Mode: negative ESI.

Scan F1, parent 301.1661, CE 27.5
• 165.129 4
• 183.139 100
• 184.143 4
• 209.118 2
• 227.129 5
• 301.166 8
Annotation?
Likely formula C15H26O6 ([M-H]-, ion C15H25O6-). Estimated probability 0.99.
Assigned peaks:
- 301.166: C15H25O6- (precursor)
- 227.129: C12H19O4- (C3H6O2 lost)
- 183.139: C11H19O2- (C4H6O4 lost)
- 165.129: C11H17O- (C4H8O5 lost)

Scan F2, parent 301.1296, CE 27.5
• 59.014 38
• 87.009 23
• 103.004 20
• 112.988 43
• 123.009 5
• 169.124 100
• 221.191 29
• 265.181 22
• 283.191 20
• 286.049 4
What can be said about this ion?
Likely formula C14H22O7 ([M-H]-, ion C14H21O7-). Estimated probability 0.96.
Assigned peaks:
- 169.124: C10H17O2- (C4H4O5 lost)
- 112.988: C4HO4- (C10H20O3 lost)
- 103.004: C3H3O4- (C11H18O3 lost)
- 87.009: C3H3O3-
- 59.014: C2H3O2-

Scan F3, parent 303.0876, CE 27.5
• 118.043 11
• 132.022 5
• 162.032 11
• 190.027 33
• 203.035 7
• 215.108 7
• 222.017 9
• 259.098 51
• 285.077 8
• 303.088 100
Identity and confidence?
Likely formula C16H16O6 ([M-H]-, ion C16H15O6-). Estimated probability 0.99.
Assigned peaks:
- 303.088: C16H15O6- (precursor)
- 285.077: C16H13O5- (H2O lost)
- 259.098: C15H15O4- (CO2 lost)
- 222.017: C10H6O6-•
- 215.108: C14H15O2- (C2O4 lost)
- 203.035: C11H7O4- (C5H8O2 lost)
- 190.027: C10H6O4-•
- 162.032: C9H6O3-•
- 118.043: C8H6O-•

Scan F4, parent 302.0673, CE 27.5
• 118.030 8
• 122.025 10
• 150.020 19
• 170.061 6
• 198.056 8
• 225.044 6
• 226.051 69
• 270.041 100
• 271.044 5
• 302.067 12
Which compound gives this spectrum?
Likely formula C15H13NO6 ([M-H]-, ion C15H12NO6-). Class: Benzene and substituted derivatives. Estimated probability 1.00.
Assigned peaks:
- 302.067: C15H12NO6- (precursor)
- 270.041: C14H8NO5- (CH4O lost)
- 226.051: C13H8NO3- (C2H4O3 lost)
- 198.056: C12H8NO2- (C3H4O4 lost)
- 170.061: C11H8NO- (C4H4O5 lost)
- 150.020: C7H4NO3- (C8H8O3 lost)
- 122.025: C6H4NO2- (C9H8O4 lost)
- 118.030: C7H4NO- (C8H8O5 lost)

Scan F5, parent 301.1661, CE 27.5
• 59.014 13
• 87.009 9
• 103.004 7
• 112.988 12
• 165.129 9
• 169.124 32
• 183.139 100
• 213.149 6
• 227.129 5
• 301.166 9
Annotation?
Likely formula C15H26O6 ([M-H]-, ion C15H25O6-). Estimated probability 0.93.
Assigned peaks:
- 301.166: C15H25O6- (precursor)
- 227.129: C12H19O4- (C3H6O2 lost)
- 213.149: C12H21O3- (C3H4O3 lost)
- 183.139: C11H19O2- (C4H6O4 lost)
- 169.124: C10H17O2- (C5H8O4 lost)
- 165.129: C11H17O- (C4H8O5 lost)
- 112.988: C4HO4- (C11H24O2 lost)
- 103.004: C3H3O4- (C12H22O2 lost)
- 87.009: C3H3O3-
- 59.014: C2H3O2-

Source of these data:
Study organism: Clematis chinensis
MS platform: Q Exactive
Dataset: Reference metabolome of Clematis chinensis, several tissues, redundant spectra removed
